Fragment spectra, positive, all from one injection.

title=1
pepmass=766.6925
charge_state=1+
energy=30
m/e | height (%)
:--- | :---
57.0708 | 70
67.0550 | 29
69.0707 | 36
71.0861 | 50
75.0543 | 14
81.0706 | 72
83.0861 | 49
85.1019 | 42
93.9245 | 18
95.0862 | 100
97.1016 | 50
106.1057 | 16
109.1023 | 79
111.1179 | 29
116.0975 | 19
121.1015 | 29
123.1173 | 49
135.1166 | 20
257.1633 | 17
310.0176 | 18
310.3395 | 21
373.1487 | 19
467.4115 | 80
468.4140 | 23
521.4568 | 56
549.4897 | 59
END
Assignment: [M+NH4]+ of TG 44:1, C47H88O6 (rule-based lipid annotation). Sum composition; the individual chains are not resolved. RT = 2675 s.
Peak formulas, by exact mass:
- 549.4897 = C35H65O4+
- 521.4568 = C33H61O4+
- 467.4115 = C29H55O4+
- 135.1166 = C10H15+
- 123.1173 = C9H15+
- 121.1015 = C9H13+
- 111.1179 = C8H15+
- 109.1023 = C8H13+
- 97.1016 = C7H13+
- 95.0862 = C7H11+
- 85.1019 = C6H13+
- 83.0861 = C6H11+
- 81.0706 = C6H9+
- 71.0861 = C5H11+
- 69.0707 = C5H9+
- 67.0550 = C5H7+
- 57.0708 = C4H9+

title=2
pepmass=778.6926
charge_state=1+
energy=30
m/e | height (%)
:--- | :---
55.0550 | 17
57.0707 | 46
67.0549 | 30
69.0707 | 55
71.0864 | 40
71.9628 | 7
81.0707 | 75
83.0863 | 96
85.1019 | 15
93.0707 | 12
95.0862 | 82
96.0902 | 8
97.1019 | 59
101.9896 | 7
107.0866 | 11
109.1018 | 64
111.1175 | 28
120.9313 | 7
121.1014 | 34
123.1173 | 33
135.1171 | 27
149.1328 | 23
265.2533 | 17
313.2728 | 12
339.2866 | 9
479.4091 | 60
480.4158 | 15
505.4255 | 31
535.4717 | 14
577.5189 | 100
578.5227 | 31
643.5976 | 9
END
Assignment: triacylglycerol; TG 45:2; C48H88O6; [M+NH4]+. RT = 2675 s.
Peak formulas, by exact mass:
- 505.4255 = C32H57O4+
- 265.2533 = C18H33O+
- 149.1328 = C11H17+
- 135.1171 = C10H15+
- 123.1173 = C9H15+
- 121.1014 = C9H13+
- 111.1175 = C8H15+
- 109.1018 = C8H13+
- 107.0866 = C8H11+
- 97.1019 = C7H13+
- 95.0862 = C7H11+
- 93.0707 = C7H9+
- 85.1019 = C6H13+
- 83.0863 = C6H11+
- 81.0707 = C6H9+
- 71.0864 = C5H11+
- 69.0707 = C5H9+
- 67.0549 = C5H7+
- 57.0707 = C4H9+
- 55.0550 = C4H7+

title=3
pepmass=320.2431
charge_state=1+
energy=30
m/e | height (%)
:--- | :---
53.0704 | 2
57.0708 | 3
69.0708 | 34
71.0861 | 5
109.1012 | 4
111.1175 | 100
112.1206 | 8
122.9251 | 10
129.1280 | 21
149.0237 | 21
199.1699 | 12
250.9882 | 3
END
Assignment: Likely formula C16H30O5 ([M+NH4]+, ion C16H34NO5+). RT = 2683 s.
Peak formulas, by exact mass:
- 199.1699 = C12H23O2+
- 129.1280 = C8H17O+
- 111.1175 = C8H15+
- 71.0861 = C5H11+
- 69.0708 = C5H9+

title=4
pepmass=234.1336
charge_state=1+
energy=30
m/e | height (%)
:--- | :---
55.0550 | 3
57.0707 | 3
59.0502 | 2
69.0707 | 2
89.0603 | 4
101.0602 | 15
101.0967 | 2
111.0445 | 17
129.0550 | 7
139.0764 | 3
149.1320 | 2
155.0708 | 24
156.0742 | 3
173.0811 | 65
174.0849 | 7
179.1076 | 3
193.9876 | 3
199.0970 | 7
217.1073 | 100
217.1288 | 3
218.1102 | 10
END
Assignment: Ion formula C10H20NO5+; adduct and structure open. RT = 2683 s.
Peak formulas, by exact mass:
- 217.1073 = C10H17O5+
- 199.0970 = C10H15O4+
- 173.0811 = C8H13O4+
- 155.0708 = C8H11O3+
- 129.0550 = C6H9O3+
- 111.0445 = C6H7O2+
- 101.0602 = C5H9O2+
- 89.0603 = C4H9O2+

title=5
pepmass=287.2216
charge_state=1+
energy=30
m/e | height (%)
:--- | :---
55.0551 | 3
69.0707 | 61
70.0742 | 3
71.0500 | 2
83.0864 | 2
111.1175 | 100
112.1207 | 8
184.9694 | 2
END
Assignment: C16H30O4, seen as [M+H]+. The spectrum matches 2,2,4-Trimethyl-1,3-pentadienol diisobutyrate, CC(C)C(=O)OCC(C)(C)C(OC(=O)C(C)C)C(C)C (MSI level 2). A positional isomer or stereoisomer could give the same spectrum. Belongs to Carboxylic acids and derivatives. RT = 2684 s.
Peak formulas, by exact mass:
- 111.1175 = C8H15+
- 71.0500 = C4H7O+ (piece *C(=O)C(C)C)
- 69.0707 = C5H9+
- 55.0551 = C4H7+

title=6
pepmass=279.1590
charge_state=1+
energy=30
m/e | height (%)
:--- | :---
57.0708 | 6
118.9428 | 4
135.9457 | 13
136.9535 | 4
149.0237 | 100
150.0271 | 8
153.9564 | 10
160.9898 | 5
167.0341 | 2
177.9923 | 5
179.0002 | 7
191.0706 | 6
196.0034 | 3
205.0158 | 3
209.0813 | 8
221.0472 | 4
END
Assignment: Likely formula C16H22O4 ([M+H]+, ion C16H23O4+). Likely class: Benzene and substituted derivatives. RT = 2686 s.
Structure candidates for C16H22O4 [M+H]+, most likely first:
- Dibutyl phthalate, CCCCOC(=O)c1ccccc1C(=O)OCCCC: 0.30
- Diisobutyl phthalate, CC(C)COC(=O)c1ccccc1C(=O)OCC(C)C: 0.09
- something else: 0.61
Peak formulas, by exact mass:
- 209.0813 = C11H13O4+
- 191.0706 = C11H11O3+
- 149.0237 = C8H5O3+
- 57.0708 = C4H9+

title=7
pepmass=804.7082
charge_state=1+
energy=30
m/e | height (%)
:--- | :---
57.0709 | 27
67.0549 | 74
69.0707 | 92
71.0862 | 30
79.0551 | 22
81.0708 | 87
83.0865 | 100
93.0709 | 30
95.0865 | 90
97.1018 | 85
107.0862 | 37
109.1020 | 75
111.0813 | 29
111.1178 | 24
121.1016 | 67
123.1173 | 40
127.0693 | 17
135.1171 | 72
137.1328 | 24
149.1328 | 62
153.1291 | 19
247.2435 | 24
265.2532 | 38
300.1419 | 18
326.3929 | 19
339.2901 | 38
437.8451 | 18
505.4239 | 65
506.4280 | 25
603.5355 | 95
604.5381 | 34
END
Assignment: Lipid: TG 47:3 (C50H90O6, [M+NH4]+). RT = 2688 s.
Peak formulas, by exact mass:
- 603.5355 = C39H71O4+
- 339.2901 = C21H39O3+
- 265.2532 = C18H33O+
- 247.2435 = C18H31+
- 149.1328 = C11H17+
- 137.1328 = C10H17+
- 135.1171 = C10H15+
- 123.1173 = C9H15+
- 121.1016 = C9H13+
- 111.1178 = C8H15+
- 111.0813 = C7H11O+
- 109.1020 = C8H13+
- 107.0862 = C8H11+
- 97.1018 = C7H13+
- 95.0865 = C7H11+
- 93.0709 = C7H9+
- 83.0865 = C6H11+
- 81.0708 = C6H9+
- 79.0551 = C6H7+
- 71.0862 = C5H11+
- 69.0707 = C5H9+
- 67.0549 = C5H7+
- 57.0709 = C4H9+

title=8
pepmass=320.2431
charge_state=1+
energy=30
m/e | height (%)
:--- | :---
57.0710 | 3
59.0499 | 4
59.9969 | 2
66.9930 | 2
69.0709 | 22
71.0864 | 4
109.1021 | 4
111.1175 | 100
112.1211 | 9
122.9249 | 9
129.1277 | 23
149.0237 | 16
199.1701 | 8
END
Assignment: Likely formula C16H30O5 ([M+NH4]+, ion C16H34NO5+). RT = 2700 s.
Peak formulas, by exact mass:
- 199.1701 = C12H23O2+
- 129.1277 = C8H17O+
- 111.1175 = C8H15+
- 69.0709 = C5H9+
- 59.0499 = C3H7O+

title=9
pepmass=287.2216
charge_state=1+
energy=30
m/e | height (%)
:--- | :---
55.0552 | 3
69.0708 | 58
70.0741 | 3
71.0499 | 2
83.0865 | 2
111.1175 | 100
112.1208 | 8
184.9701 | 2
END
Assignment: Neutral formula C16H30O4 ([M+H]+); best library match 2,2,4-Trimethyl-1,3-pentadienol diisobutyrate, SMILES CC(C)C(=O)OCC(C)(C)C(OC(=O)C(C)C)C(C)C. Belongs to Organic acids and derivatives > Carboxylic acids and derivatives. RT = 2702 s.
Peak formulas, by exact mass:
- 111.1175 = C8H15+
- 71.0499 = C4H7O+ (piece *C(=O)C(C)C)
- 69.0708 = C5H9+
- 55.0552 = C4H7+

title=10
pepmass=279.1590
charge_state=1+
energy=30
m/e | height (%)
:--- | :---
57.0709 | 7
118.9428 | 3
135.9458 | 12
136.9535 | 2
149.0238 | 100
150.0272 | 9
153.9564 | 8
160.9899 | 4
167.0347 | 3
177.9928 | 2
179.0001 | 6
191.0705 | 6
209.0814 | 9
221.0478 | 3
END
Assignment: Likely formula C16H22O4 ([M+H]+, ion C16H23O4+). Likely class: Benzene and substituted derivatives. RT = 2704 s.
Structure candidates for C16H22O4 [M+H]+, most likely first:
- Dibutyl phthalate, CCCCOC(=O)c1ccccc1C(=O)OCCCC: 0.30
- Diisobutyl phthalate, CC(C)COC(=O)c1ccccc1C(=O)OCC(C)C: 0.09
- something else: 0.61
Peak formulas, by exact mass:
- 209.0814 = C11H13O4+
- 191.0705 = C11H11O3+
- 149.0238 = C8H5O3+
- 57.0709 = C4H9+

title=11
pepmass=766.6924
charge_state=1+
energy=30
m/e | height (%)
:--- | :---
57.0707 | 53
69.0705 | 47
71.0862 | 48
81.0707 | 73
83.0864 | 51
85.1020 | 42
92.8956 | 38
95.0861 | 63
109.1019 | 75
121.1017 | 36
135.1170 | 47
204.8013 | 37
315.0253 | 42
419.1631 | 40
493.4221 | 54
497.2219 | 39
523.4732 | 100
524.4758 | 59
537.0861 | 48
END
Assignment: Ion formula probably C47H92NO6+. RT = 2710 s.
Peak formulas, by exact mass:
- 523.4732 = C33H63O4+
- 135.1170 = C10H15+
- 121.1017 = C9H13+
- 109.1019 = C8H13+
- 95.0861 = C7H11+
- 85.1020 = C6H13+
- 83.0864 = C6H11+
- 81.0707 = C6H9+
- 71.0862 = C5H11+
- 69.0705 = C5H9+
- 57.0707 = C4H9+

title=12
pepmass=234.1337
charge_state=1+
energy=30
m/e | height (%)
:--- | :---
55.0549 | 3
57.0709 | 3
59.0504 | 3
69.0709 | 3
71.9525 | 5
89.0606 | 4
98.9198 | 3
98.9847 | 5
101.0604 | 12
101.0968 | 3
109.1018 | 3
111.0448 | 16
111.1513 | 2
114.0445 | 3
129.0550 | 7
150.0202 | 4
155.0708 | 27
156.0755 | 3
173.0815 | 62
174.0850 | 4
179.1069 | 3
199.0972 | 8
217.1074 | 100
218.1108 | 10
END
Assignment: Ion formula C10H20NO5+; adduct and structure open. RT = 2714 s.
Peak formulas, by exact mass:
- 217.1074 = C10H17O5+
- 199.0972 = C10H15O4+
- 173.0815 = C8H13O4+
- 155.0708 = C8H11O3+
- 129.0550 = C6H9O3+
- 111.0448 = C6H7O2+
- 101.0604 = C5H9O2+

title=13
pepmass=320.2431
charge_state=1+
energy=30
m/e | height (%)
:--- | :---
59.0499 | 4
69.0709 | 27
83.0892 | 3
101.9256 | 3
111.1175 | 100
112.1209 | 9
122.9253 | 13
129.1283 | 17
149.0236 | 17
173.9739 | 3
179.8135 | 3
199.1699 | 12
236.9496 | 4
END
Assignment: Likely formula C16H30O5 ([M+NH4]+, ion C16H34NO5+). RT = 2717 s.
Peak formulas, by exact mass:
- 199.1699 = C12H23O2+
- 129.1283 = C8H17O+
- 111.1175 = C8H15+
- 69.0709 = C5H9+
- 59.0499 = C3H7O+

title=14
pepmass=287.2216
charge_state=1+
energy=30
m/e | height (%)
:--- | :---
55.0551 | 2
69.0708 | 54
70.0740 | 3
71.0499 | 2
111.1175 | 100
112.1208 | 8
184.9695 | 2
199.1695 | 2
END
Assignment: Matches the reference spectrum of 2,2,4-Trimethyl-1,3-pentadienol diisobutyrate. Formula C16H30O4, ion [M+H]+, structure CC(C)C(=O)OCC(C)(C)C(OC(=O)C(C)C)C(C)C. Belongs to Carboxylic acids and derivatives. RT = 2719 s.
Peak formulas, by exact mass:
- 111.1175 = C8H15+
- 71.0499 = C4H7O+ (piece *C(=O)C(C)C)
- 69.0708 = C5H9+
- 55.0551 = C4H7+

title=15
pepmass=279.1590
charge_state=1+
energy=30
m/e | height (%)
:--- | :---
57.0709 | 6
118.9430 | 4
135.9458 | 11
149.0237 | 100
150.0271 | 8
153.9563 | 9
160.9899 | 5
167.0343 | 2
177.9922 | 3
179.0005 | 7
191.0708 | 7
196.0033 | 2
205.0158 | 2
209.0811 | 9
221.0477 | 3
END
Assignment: Likely formula C16H22O4 ([M+H]+, ion C16H23O4+). Likely class: Benzene and substituted derivatives. RT = 2721 s.
Structure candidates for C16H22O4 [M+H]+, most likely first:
- Dibutyl phthalate, CCCCOC(=O)c1ccccc1C(=O)OCCCC: 0.30
- Diisobutyl phthalate, CC(C)COC(=O)c1ccccc1C(=O)OCC(C)C: 0.09
- something else: 0.61
Peak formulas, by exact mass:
- 209.0811 = C11H13O4+
- 191.0708 = C11H11O3+
- 149.0237 = C8H5O3+
- 57.0709 = C4H9+

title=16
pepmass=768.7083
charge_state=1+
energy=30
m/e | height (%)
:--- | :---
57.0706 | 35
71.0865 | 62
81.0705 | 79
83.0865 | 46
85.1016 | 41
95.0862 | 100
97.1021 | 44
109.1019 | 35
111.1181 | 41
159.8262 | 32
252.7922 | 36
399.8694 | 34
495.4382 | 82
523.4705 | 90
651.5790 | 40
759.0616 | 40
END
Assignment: Ion formula probably C47H94NO6+. RT = 2727 s.
Peak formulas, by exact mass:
- 111.1181 = C8H15+
- 109.1019 = C8H13+
- 97.1021 = C7H13+
- 95.0862 = C7H11+
- 85.1016 = C6H13+
- 83.0865 = C6H11+
- 81.0705 = C6H9+
- 71.0865 = C5H11+
- 57.0706 = C4H9+

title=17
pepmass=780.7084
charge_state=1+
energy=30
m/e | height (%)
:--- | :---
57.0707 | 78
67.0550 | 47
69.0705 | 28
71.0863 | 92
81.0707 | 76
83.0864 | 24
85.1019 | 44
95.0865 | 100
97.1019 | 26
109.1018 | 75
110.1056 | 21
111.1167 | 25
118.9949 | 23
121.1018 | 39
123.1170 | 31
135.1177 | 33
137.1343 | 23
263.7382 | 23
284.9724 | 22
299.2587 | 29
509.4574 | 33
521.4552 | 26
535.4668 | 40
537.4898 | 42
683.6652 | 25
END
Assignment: Likely formula C48H90O6 ([M+NH4]+, ion C48H94NO6+). Likely class: Glycerolipids. RT = 2729 s.
Peak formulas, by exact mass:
- 537.4898 = C34H65O4+
- 509.4574 = C32H61O4+
- 299.2587 = C18H35O3+
- 135.1177 = C10H15+
- 123.1170 = C9H15+
- 121.1018 = C9H13+
- 111.1167 = C8H15+
- 109.1018 = C8H13+
- 97.1019 = C7H13+
- 95.0865 = C7H11+
- 85.1019 = C6H13+
- 83.0864 = C6H11+
- 81.0707 = C6H9+
- 71.0863 = C5H11+
- 69.0705 = C5H9+
- 67.0550 = C5H7+
- 57.0707 = C4H9+

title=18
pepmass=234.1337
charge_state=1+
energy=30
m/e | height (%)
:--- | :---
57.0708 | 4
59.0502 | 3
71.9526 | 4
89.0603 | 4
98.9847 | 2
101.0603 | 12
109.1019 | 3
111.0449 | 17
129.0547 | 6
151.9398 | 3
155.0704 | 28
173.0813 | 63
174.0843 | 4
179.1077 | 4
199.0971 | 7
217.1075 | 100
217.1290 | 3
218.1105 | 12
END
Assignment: Ion formula C10H20NO5+; adduct and structure open. RT = 2731 s.
Peak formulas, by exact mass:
- 217.1075 = C10H17O5+
- 199.0971 = C10H15O4+
- 173.0813 = C8H13O4+
- 155.0704 = C8H11O3+
- 129.0547 = C6H9O3+
- 111.0449 = C6H7O2+
- 101.0603 = C5H9O2+

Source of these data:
Organism listed for the study: Reticulitermes speratus
Instrument: Q Exactive
Run details: isolate: SQMC_MT552; organism: Reticulitermes speratus; sex: female; tissue: Secondary queen midgut content
Repository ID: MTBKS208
